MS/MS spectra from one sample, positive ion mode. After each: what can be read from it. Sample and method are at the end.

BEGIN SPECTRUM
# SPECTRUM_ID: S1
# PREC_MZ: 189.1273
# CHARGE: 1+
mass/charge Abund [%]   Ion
189.1276    100         C13H17O+ (precursor)
147.0806    19          C10H11O+
133.0649    13          C9H9O+
121.0649    9           C8H9O+
171.1170    4           C13H15+
107.0491    4           C7H7O+
143.0857    3           C11H11+
119.0855    2           C9H11+
81.0700     2           C6H9+
105.0700    2           C8H9+
END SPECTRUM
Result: Composition C13H17O+; not identified further. Estimated probability 1.00. Elutes at 4.6 min.

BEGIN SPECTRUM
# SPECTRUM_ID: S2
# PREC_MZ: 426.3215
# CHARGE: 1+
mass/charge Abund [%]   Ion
355.2636    100         C24H35O2+
373.2741    35          C24H37O3+
356.2668    11
213.1641    7           C16H21+
337.2528    5           C24H33O+
159.1172    5           C12H15+
145.1013    5           C11H13+
107.0857    5           C8H11+
105.0701    4           C8H9+
374.2782    4
END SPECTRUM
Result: cholic acid, C24H40O5, [M+NH4]+, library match (level 2). SMILES CC(CCC(=O)O)C1CCC2C3C(O)CC4CC(O)CCC4(C)C3CC(O)C12C. Belongs to Steroids and steroid derivatives. Elutes at 4.7 min.

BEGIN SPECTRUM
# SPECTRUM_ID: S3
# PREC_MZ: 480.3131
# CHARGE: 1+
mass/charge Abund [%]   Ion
480.3149    100         C27H46NO4S+ (precursor)
75.0266     80          C3H7S+
307.2416    51
335.2378    42          C24H31O+
325.2535    39          C23H33O+
353.2478    33          C24H33O2+
95.0855     33          C7H11+
462.3016    25
159.1171    25          C12H15+
145.1013    22          C11H13+
END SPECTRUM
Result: Likely formula C27H45NO4S ([M+H]+, ion C27H46NO4S+). Class: Steroids and steroid derivatives. Estimated probability 0.96. Elutes at 4.7 min.
Chance of each structure for C27H45NO4S [M+H]+: CSCCNC(=O)C=CC(C)C1CCC2C3C(O)C(O)C4CC(O)CCC4(C)C3CCC12C (in silico), p=0.11 | CSCCNC(=O)CC=C(C)C1CCC2C3C(O)CC4CC(O)CCC4(C)C3CC(O)C12C (in silico), p=0.04 | something else, p=0.85

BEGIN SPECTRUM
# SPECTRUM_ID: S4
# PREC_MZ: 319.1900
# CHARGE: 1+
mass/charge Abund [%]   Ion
165.0917    100         C10H13O2+
203.1064    94          C13H15O2+
319.1908    59          C19H27O4+ (precursor)
301.2166    50
301.1805    50          C19H25O3+
177.0916    49          C11H13O2+
273.2221    49
149.0963    47          C10H13O+
97.1014     41          C7H13+
255.2106    36
END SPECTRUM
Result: Composition C19H27O4+; not identified further. Estimated probability 0.99. Elutes at 4.7 min.

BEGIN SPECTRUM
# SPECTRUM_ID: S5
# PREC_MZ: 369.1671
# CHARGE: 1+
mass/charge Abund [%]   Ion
369.1678    100         C20H26NaO5+ (precursor)
351.1572    65          C20H24NaO4+
351.2279    14
283.1693    13          C19H23O2+
352.1613    6
237.1623    5
159.1174    5           C12H15+
107.0857    4           C8H11+
95.0857     4           C7H11+
81.0703     4           C6H9+
END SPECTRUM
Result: Likely formula C20H26O5 ([M+Na]+, ion C20H26NaO5+). Estimated probability 0.94. Elutes at 4.6 min.

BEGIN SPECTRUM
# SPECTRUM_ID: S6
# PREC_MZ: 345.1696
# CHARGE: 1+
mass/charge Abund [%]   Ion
217.0862    100         C13H13O3+
345.1700    42          C20H25O5+ (precursor)
299.1640    14          C19H23O3+
253.1588    8           C18H21O+
177.0548    8           C10H9O3+
229.0862    7           C14H13O3+
243.1017    7           C15H15O3+
157.1014    6           C12H13+
218.0896    6
107.0856    2
END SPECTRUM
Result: Composition C20H25O5+; not identified further. Class: Prenol lipids. Estimated probability 1.00. Elutes at 4.6 min.

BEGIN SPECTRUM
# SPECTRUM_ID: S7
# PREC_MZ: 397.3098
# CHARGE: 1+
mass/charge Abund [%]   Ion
397.3129    100         C27H41O2+ (precursor)
159.1171    37          C12H15+
109.1013    36          C8H13+
81.0701     35          C6H9+
272.1289    34
107.0856    31          C8H11+
379.3004    30          C27H39O+
145.1009    28          C11H13+
185.1327    27          C14H17+
147.1169    25          C11H15+
END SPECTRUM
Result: Composition C27H41O2+; not identified further. Estimated probability 1.00. Elutes at 4.6 min.

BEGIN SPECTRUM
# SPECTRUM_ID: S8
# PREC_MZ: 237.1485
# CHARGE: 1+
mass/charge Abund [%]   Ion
237.1478    100         C14H21O3+ (precursor)
195.1384    49          C12H19O2+
135.0805    22          C9H11O+
181.0863    20          C10H13O3+
194.0779    16
218.1625    15
177.1270    12          C12H17O+
219.1378    11          C14H19O2+
191.1425    10          C13H19O+
95.0855     8           C7H11+
END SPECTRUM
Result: Composition C14H21O3+; not identified further. Estimated probability 1.00. Elutes at 4.7 min.

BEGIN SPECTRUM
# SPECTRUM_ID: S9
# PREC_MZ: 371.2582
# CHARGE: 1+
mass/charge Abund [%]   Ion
353.2483    100         C24H33O2+
371.2583    98          C24H35O3+ (precursor)
335.2373    43          C24H31O+
159.1171    25          C12H15+
95.0857     21          C7H11+
81.0702     21          C6H9+
145.1012    20          C11H13+
107.0858    17          C8H11+
157.1017    17          C12H13+
147.1171    16          C11H15+
END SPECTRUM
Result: Composition C24H35O3+; not identified further. Estimated probability 1.00. Elutes at 4.7 min.

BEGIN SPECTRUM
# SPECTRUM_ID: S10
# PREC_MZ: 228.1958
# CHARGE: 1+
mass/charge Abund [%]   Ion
95.0857     100         C7H11+
109.1013    62          C8H13+
175.1482    60          C13H19+
81.0701     49          C6H9+
83.0858     37          C6H11+
67.0547     35          C5H7+
97.1012     26          C7H13+
193.1589    23          C13H21O+
55.0549     20          C4H7+
71.0862     19          C5H11+
END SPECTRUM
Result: Composition C13H26NO2+; not identified further. Class: Fatty Acyls. Estimated probability 1.00. Elutes at 4.7 min.

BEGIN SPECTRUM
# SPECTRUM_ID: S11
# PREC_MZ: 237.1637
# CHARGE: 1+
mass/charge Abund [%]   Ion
237.1651    100         C18H21+ (precursor)
181.1013    40          C14H13+
221.1331    30          C17H17+
222.1380    16
95.0859     7           C7H11+
195.1180    7           C15H15+
135.0809    6
219.1395    6
93.0704     5           C7H9+
109.1013    3           C8H13+
END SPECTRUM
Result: Composition C18H21+; not identified further. Estimated probability 0.93. Elutes at 4.6 min.

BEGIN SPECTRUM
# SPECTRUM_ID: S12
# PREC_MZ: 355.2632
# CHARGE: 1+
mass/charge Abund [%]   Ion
147.1170    100         C11H15+
107.0854    96          C8H11+
95.0854     94          C7H11+
121.1012    92          C9H13+
81.0701     91          C6H9+
105.0702    85          C8H9+
109.1015    83          C8H13+
161.1329    79          C12H17+
200.1517    75
133.1017    72          C10H13+
END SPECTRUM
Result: Composition C24H35O2+; not identified further. Estimated probability 0.91. Elutes at 4.7 min.

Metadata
Species: Rattus norvegicus
Acquired on: Q Exactive
Preparation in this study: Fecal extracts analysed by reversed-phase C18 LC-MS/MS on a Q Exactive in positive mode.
Setting: normal light-dark cycle
Treatment: prebiotic diet
Material: feces
Data set: ONR Primary - Rat - fecal
Tags: ONR, Stool, metabolomics, sleep, GNPS
MassIVE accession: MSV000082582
